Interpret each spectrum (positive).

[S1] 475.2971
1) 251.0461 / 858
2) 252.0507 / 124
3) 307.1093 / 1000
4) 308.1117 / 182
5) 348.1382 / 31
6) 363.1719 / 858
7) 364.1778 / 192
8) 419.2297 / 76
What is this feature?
C28H44O4P+; most likely C28H43O4P as [M+H]+. No structure assigned. Likely class: Organic phosphoric acids and derivatives. RT = 8.0 min.
Peak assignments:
- 251.0461: C12H12O4P+
- 307.1093: C16H20O4P+
- 363.1719: C20H28O4P+
Candidates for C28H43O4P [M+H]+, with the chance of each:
- bis(2,4-ditert-butylphenyl) hydrogen phosphate, CC(C)(C)c1ccc(OP(=O)(O)Oc2ccc(C(C)(C)C)cc2C(C)(C)C)c(C(C)(C)C)c1 (0.30)
- bis(2,6-ditert-butylphenyl) hydrogen phosphate, CC(C)(C)c1cccc(C(C)(C)C)c1OP(=O)(O)Oc1c(C(C)(C)C)cccc1C(C)(C)C (0.07)
- CC(C)(C)CC(C)(C)c1ccc(OP(=O)(O)Oc2ccc(C(C)(C)CC(C)(C)C)cc2)cc1 (0.04)
- bis(3,5-ditert-butylphenyl) hydrogen phosphate, CC(C)(C)c1cc(OP(=O)(O)Oc2cc(C(C)(C)C)cc(C(C)(C)C)c2)cc(C(C)(C)C)c1 (0.03)
- not listed (0.56)

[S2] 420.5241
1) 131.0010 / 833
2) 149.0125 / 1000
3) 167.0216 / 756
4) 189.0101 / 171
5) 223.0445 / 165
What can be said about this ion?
No annotation. RT = 6.1 min

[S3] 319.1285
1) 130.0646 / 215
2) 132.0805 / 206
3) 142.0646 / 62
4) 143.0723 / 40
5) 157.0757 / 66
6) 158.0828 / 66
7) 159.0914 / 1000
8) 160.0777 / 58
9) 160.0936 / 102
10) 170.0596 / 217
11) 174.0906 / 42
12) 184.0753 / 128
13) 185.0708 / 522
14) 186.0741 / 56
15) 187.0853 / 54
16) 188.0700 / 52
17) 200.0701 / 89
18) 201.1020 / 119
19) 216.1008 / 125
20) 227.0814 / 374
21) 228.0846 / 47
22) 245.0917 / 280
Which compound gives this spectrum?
C16H19N2O5+; most likely C16H18N2O5 as [M+H]+. No structure assigned. Likely class: Carboxylic acids and derivatives. RT = 4.1 min.
Peak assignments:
- 130.0646: C9H8N+
- 132.0805: C9H10N+
- 142.0646: C10H8N+
- 157.0757: C10H9N2+
- 159.0914: C10H11N2+
- 170.0596: C11H8NO+
- 174.0906: C11H12NO+
- 184.0753: C12H10NO+
- 185.0708: C11H9N2O+
- 187.0853: C11H11N2O+
- 188.0700: C11H10NO2+
- 200.0701: C12H10NO2+
- 201.1020: C12H13N2O+
- 216.1008: C13H14NO2+
- 227.0814: C13H11N2O2+ (C3H8O3 lost)
- 245.0917: C13H13N2O3+ (C3H6O2 lost)
Candidates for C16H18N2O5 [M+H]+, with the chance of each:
- CCOC(=O)C(Cc1c[nH]c2ccccc12)NC(=O)CC(=O)O (in silico) (0.19)
- not listed (0.81)

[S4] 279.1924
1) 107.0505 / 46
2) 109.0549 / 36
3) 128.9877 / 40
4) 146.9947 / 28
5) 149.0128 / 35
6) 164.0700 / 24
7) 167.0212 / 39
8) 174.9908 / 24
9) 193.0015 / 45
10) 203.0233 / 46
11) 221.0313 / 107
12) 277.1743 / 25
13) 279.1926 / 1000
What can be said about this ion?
Not annotated. RT = 4.4 min

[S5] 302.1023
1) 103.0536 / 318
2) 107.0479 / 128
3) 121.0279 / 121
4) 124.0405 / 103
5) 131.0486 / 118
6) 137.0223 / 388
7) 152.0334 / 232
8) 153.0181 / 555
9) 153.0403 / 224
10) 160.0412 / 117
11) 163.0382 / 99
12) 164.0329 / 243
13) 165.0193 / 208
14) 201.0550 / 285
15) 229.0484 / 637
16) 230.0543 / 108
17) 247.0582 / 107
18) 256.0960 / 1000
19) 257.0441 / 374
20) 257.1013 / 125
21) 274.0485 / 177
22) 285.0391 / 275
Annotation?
Ion formula probably C16H16NO5+. RT = 4.1 min.
Peak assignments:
- 103.0536: C8H7+
- 107.0479: C7H7O+
- 121.0279: C7H5O2+
- 131.0486: C9H7O+
- 137.0223: C7H5O3+
- 152.0334: C7H6NO3+
- 153.0181: C7H5O4+
- 163.0382: C9H7O3+
- 164.0329: C8H6NO3+
- 201.0550: C12H9O3+
- 229.0484: C13H9O4+ (C3H7NO lost)
- 247.0582: C13H11O5+ (C3H5N lost)
- 256.0960: C15H14NO3+ (CH2O2 lost)
- 257.0441: C14H9O5+ (C2H7N lost)

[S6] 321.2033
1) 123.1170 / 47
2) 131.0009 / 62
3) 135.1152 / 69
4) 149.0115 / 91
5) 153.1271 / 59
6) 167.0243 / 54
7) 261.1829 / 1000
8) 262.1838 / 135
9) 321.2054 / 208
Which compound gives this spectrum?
C17H30NaO4+; most likely C17H30O4 as [M+Na]+. No structure assigned. RT = 5.3 min.
Peak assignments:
- 123.1170: C9H15+
- 153.1271: C10H17O+
- 261.1829: C15H26NaO2+ (C2H4O2 lost)
- 321.2054: precursor

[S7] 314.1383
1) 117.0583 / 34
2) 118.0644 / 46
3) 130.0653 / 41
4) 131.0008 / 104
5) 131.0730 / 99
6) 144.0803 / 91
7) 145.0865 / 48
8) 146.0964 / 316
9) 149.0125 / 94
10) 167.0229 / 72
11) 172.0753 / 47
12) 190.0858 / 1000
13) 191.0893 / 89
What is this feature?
C18H20NO4+; most likely C18H19NO4 as [M+H]+. No structure assigned. RT = 4.7 min.
Peak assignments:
- 118.0644: C8H8N+
- 130.0653: C9H8N+
- 144.0803: C10H10N+
- 145.0865: C7H13O3+
- 146.0964: C10H12N+
- 172.0753: C11H10NO+
- 190.0858: C11H12NO2+

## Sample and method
Source given for the study: food metagenome
Mass spectrometer: maXis
Study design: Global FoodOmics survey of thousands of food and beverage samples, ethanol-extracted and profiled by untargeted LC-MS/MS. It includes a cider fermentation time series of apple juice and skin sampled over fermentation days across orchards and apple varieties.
Time: day 21 of fermentation
Latitude and longitude as deposited: 33.07 N, 116.59 W
Extract: methanol
Strain: apple variety Ribston Pippen
Method: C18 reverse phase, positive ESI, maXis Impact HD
Material: supernatant from fermenting juice
Data set: GFOP - Food - Plate1-26;28
